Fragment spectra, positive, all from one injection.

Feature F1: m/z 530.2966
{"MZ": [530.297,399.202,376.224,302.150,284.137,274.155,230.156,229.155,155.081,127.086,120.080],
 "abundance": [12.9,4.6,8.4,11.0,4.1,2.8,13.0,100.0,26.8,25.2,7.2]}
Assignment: C27H40N5O6+; most likely C27H39N5O6 as [M+H]+. No structure assigned. (p = 0.99). Elutes at 2.7 min.
Possible structures for C27H39N5O6 [M+H]+ (probability): CCC(C)C(NC(=O)C1CCCN1C(=O)C(Cc1ccccc1)NC(=O)C1CCCN1C(=O)CN)C(=O)O (0.49); CC(C)CC(NC(=O)C1CCCN1C(=O)C(Cc1ccccc1)NC(=O)C1CCCN1C(=O)CN)C(=O)O (0.21); other (0.30)
Peak formulas, by exact mass: 120.080 C8H10N+; 127.086 C6H11N2O+; 155.081 C7H11N2O2+; 229.155 C11H21N2O3+; 302.150 C16H20N3O3+; 530.297 precursor

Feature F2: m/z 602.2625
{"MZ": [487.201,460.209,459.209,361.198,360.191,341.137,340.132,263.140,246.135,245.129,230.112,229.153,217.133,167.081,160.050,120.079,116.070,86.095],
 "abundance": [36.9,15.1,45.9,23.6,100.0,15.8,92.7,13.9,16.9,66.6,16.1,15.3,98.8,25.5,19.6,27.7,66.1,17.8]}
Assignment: C29H40N5O7S+; most likely C29H39N5O7S as [M+H]+. No structure assigned. (p = 0.93). Elutes at 2.8 min.
Possible structures for C29H39N5O7S [M+H]+ (probability): CSCCC(NC(=O)C1CCC(=O)N1)C(=O)N1CCCC1C(=O)NC(Cc1ccccc1)C(=O)N1CCCC1C(=O)O (in silico) (0.22); other (0.78)
Peak formulas, by exact mass: 86.095 C5H12N+; 116.070 C5H10NO2+; 120.079 C8H10N+; 160.050 C8H6N3O+; 167.081 C8H11N2O2+; 217.133 C13H17N2O+; 229.153 C11H21N2O3+; 230.112 C9H16N3O4+

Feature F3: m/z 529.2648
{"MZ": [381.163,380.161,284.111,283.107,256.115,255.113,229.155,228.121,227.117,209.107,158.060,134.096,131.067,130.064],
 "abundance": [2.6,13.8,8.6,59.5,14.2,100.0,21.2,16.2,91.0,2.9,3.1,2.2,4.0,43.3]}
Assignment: Ion formula C27H37N4O7+; adduct and structure open. Another ion of the same compound would help confirm this. (p = 0.93). Elutes at 3.0 min.
Peak formulas, by exact mass: 130.064 C9H8N+; 227.117 C14H15N2O+; 229.155 C11H21N2O3+; 255.113 C15H15N2O2+; 283.107 C16H15N2O3+

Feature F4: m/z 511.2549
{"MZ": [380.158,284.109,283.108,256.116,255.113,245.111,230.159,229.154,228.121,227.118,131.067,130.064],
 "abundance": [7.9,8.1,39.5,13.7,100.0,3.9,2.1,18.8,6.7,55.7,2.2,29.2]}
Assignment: C27H35N4O6+; most likely C27H34N4O6 as [M+H]+. No structure assigned. (p = 0.96). Elutes at 3.0 min.
Peak formulas, by exact mass: 130.064 C9H8N+; 227.118 C14H15N2O+; 229.154 C11H21N2O3+; 255.113 C15H15N2O2+; 283.108 C16H15N2O3+; 380.158 C21H22N3O4+

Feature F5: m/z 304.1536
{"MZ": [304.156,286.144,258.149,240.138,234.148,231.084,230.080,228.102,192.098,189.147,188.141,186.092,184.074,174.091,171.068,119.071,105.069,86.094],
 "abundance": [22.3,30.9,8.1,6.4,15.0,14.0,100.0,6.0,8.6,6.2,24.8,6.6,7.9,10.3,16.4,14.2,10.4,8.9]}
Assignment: C17H22NO4+; most likely C17H21NO4 as [M+H]+. No structure assigned. (p = 0.84). Elutes at 3.1 min.
Peak formulas, by exact mass: 105.069 C8H9+; 119.071 C5H11O3+; 174.091 C11H12NO+; 184.074 C12H10NO+; 186.092 C12H12NO+; 188.141 C13H18N+; 228.102 C14H14NO2+ loss of C3H8O2; 230.080 C13H12NO3+ loss of C4H10O; 234.148 C14H20NO2+ loss of C3H2O2; 240.138 C16H18NO+ loss of CH2O2 + H2O; 258.149 C16H20NO2+ loss of CH2O2; 286.144 C17H20NO3+ loss of H2O; 304.156 precursor

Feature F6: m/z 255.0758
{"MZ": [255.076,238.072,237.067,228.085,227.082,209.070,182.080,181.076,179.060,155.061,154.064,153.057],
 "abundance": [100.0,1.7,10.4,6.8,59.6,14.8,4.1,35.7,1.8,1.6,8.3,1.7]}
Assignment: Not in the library, but it fragments like 11-Hydroxycanthin-6-one (O=c1cccc2c1c1cc[nH]c3ccc(=O)n2c31) offset by +18.0106 = +H2O. (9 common, 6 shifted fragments) Ion formula C14H11N2O3+. The scaffold is a hypothesis. Elutes at 3.2 min.
Peak formulas, by exact mass: 154.064 C11H8N+; 155.061 C10H7N2+; 179.060 C12H7N2+ loss of C2H4O3; 181.076 C12H9N2+ loss of C2H2O3; 209.070 C13H9N2O+ loss of CH2O2; 227.082 C13H11N2O2+ loss of CO; 237.067 C14H9N2O2+ loss of H2O; 255.076 precursor

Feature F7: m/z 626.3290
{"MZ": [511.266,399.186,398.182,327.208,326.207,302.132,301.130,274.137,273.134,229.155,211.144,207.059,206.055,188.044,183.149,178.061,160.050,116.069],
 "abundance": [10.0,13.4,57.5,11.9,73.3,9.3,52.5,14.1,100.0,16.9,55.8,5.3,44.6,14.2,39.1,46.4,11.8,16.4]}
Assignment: C31H44N7O7+; most likely C31H43N7O7 as [M+H]+. No structure assigned. (p = 0.96). Elutes at 3.2 min.
Peak formulas, by exact mass: 160.050 C8H6N3O+; 178.061 C8H8N3O2+; 183.149 C10H19N2O+; 188.044 C9H6N3O2+; 206.055 C9H8N3O3+; 211.144 C11H19N2O2+; 229.155 C11H21N2O3+; 398.182 C20H24N5O4+

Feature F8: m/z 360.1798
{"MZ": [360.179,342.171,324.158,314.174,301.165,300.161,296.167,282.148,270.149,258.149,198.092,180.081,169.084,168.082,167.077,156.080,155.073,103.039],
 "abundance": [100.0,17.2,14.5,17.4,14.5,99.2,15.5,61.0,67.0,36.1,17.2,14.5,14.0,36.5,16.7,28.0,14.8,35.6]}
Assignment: C20H26NO5+; most likely C20H25NO5 as [M+H]+. No structure assigned. (p = 0.95). Elutes at 3.2 min.
Peak formulas, by exact mass: 103.039 C4H7O3+; 156.080 C11H10N+; 168.082 C12H10N+; 180.081 C13H10N+; 198.092 C13H12NO+; 258.149 C16H20NO2+; 270.149 C17H20NO2+ loss of C3H6O3; 282.148 C18H20NO2+ loss of C2H6O3; 296.167 C19H22NO2+ loss of CH2O2 + H2O; 300.161 C18H22NO3+ loss of C2H4O2; 314.174 C19H24NO3+ loss of CH2O2; 324.158 C20H22NO3+ loss of 2 H2O; 342.171 C20H24NO4+ loss of H2O; 360.179 precursor

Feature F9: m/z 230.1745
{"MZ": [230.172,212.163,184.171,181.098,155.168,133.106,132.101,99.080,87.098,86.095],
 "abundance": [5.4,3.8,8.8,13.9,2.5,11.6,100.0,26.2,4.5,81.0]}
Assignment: C12H24NO3+; most likely C12H23NO3 as [M+H]+. No structure assigned. Class: Carboxylic acids and derivatives. (p = 1.00). Elutes at 3.2 min.
Peak formulas, by exact mass: 86.095 C5H12N+; 99.080 C6H11O+; 132.101 C6H14NO2+ loss of C6H10O

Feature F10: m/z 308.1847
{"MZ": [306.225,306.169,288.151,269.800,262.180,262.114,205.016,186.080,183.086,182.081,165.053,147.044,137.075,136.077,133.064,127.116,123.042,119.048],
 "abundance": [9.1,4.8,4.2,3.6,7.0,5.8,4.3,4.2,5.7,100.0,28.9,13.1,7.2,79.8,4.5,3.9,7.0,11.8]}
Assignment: Level 3: C17H25NO4 | [M+H]+ | Tyr-C8:0 or isomer | CCCCCCCC(=O)NC(Cc1ccc(O)cc1)C(=O)O. Elutes at 3.3 min.
Peak formulas, by exact mass: 119.048 C8H7O+; 136.077 C8H10NO+; 147.044 C9H7O2+; 165.053 C9H9O3+; 182.081 C9H12NO3+; 262.180 C16H24NO2+ loss of CH2O2

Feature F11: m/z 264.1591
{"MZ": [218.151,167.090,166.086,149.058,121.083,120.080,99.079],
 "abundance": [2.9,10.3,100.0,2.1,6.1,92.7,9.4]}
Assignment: C15H21NO3, seen as [M+H]+. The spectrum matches Phe-C6:0, CCCCCC(=O)NC(Cc1ccccc1)C(=O)O (MSI level 2). Elutes at 3.3 min.
Peak formulas, by exact mass: 99.079 C6H11O+; 120.080 C8H10N+ phenylalanine immonium; 149.058 C9H9O2+; 166.086 C9H12NO2+ loss of C6H10O; 218.151 C14H20NO+ loss of CH2O2

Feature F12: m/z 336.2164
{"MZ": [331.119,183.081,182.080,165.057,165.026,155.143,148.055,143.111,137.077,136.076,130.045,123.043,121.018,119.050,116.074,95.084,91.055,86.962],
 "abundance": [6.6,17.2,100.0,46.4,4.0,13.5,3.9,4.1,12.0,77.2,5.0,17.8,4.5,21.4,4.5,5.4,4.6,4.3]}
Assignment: Level 3: C19H29NO4 | [M+H]+ | C10:0 N-Acyl Tyrosine or isomer | CCCCCCCCCC(=O)NC(Cc1ccc(O)cc1)C(=O)O. Elutes at 3.8 min.
Peak formulas, by exact mass: 91.055 C7H7+; 95.084 C7H11+; 119.050 C8H7O+; 123.043 C7H7O2+; 136.076 C8H10NO+; 155.143 C10H19O+; 182.080 C9H12NO3+

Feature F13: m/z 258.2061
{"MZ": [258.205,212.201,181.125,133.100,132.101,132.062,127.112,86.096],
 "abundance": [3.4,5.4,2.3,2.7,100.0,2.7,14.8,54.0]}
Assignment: C14H28NO3+; most likely C14H27NO3 as [M+H]+. No structure assigned. (p = 0.98). Elutes at 3.8 min.
Possible structures for C14H27NO3 [M+H]+ (probability): Leu-C8:0, CCCCCCCC(=O)NC(CC(C)C)C(=O)O (0.14); 3-methyl-2-(octanoylamino)pentanoic acid, CCCCCCCC(=O)NC(C(=O)O)C(C)CC (in silico) (0.06); other (0.80)
Peak formulas, by exact mass: 86.096 C5H12N+; 127.112 C8H15O+; 132.101 C6H14NO2+; 212.201 C13H26NO+ loss of CH2O2; 258.205 precursor

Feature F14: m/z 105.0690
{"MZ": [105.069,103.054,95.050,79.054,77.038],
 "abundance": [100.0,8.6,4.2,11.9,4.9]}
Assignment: Ion formula C8H9+; adduct and structure open. (p = 0.92). Elutes at 4.3 min.
Peak formulas, by exact mass: 77.038 C6H5+ loss of C2H4; 79.054 C6H7+ loss of C2H2; 105.069 precursor

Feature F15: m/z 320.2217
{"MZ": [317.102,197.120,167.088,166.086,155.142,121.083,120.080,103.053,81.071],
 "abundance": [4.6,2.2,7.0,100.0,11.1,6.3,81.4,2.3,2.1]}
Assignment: [M+H]+, C19H29NO3, CCCCCCCCCC(=O)NC(Cc1ccccc1)C(=O)O, Phe-C10:0 [level 2]. Elutes at 4.6 min.
Peak formulas, by exact mass: 81.071 C6H9+; 103.053 C8H7+; 120.080 C8H10N+ phenylalanine immonium; 155.142 C10H19O+; 166.086 C9H12NO2+

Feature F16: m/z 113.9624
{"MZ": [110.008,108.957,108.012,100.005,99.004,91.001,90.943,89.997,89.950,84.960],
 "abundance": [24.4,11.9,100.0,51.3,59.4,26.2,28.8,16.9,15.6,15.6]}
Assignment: No confident match or formula. Elutes at 4.8 min.

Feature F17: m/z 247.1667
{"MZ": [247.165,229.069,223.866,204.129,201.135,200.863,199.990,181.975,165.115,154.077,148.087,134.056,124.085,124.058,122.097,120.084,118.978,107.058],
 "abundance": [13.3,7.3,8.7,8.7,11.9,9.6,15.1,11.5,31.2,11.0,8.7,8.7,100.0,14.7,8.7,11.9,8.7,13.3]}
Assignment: Ion formula C12H19N6+; adduct and structure open. (p = 0.95). Elutes at 8.4 min.
Peak formulas, by exact mass: 122.097 C8H12N+; 124.085 C6H10N3+; 148.087 C8H10N3+ loss of C4H9N3; 165.115 C8H13N4+ loss of C4H6N2; 247.165 precursor

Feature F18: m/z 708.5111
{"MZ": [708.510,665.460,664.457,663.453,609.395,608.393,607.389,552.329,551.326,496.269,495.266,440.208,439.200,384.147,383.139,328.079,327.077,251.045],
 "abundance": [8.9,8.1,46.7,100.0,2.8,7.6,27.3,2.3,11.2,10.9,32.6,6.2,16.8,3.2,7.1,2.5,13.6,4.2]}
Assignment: Unknown. Elutes at 9.8 min.

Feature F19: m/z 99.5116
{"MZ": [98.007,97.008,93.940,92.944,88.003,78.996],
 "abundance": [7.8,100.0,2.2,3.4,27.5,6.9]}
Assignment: Unassigned. Elutes at 10.0 min.

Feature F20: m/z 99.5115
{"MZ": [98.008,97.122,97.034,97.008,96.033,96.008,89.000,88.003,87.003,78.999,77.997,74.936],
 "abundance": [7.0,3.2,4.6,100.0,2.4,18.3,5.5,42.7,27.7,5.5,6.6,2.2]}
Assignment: No annotation. Elutes at 10.1 min.

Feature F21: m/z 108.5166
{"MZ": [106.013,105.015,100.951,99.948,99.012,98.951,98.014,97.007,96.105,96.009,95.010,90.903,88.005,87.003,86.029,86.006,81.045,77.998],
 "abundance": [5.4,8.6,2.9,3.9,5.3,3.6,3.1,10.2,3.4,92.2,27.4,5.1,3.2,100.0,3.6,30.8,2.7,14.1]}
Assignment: Unassigned. Elutes at 10.1 min.

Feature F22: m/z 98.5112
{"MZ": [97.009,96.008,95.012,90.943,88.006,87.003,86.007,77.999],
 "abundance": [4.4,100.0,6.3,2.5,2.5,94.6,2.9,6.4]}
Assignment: Unknown. Elutes at 10.1 min.

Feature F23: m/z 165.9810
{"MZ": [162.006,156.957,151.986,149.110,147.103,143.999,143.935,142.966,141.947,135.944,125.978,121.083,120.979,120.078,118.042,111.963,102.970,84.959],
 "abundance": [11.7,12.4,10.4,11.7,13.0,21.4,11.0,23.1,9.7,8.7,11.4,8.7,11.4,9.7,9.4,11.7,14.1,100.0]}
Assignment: Unknown. Elutes at 10.4 min.

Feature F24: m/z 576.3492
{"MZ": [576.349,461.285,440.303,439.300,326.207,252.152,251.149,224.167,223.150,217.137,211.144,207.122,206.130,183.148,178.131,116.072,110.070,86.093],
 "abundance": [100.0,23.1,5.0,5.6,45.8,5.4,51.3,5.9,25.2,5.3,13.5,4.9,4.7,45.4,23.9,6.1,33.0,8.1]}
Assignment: C28H46N7O6+; most likely C28H45N7O6 as [M+H]+. No structure assigned. (p = 0.94). Elutes at 11.2 min.
Possible structures for C28H45N7O6 [M+H]+ (probability): CC(C)CC(NC(=O)C1CCCN1C(=O)C(CC(C)C)NC(=O)C(N)Cc1cnc[nH]1)C(=O)N1CCCC1C(=O)O (0.13); CCC(C)C(NC(=O)C1CCCN1C(=O)C(NC(=O)C(N)Cc1cnc[nH]1)C(C)CC)C(=O)N1CCCC1C(=O)O (in silico) (0.04); CCC(C)C(NC(=O)C(N)Cc1cnc[nH]1)C(=O)N1CCCC1C(=O)NC(CC(C)C)C(=O)N1CCCC1C(=O)O (in silico) (0.03); other (0.80)
Peak formulas, by exact mass: 110.070 C5H8N3+; 116.072 C5H10NO2+; 183.148 C10H19N2O+; 211.144 C11H19N2O2+; 223.150 C6H19N6O3+; 576.349 precursor

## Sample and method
Organism: Enterococcus faecium
Instrument: maXis 4G
Sample: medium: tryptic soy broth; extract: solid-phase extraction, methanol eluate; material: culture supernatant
Dataset: AMG Bloom Attack
MassIVE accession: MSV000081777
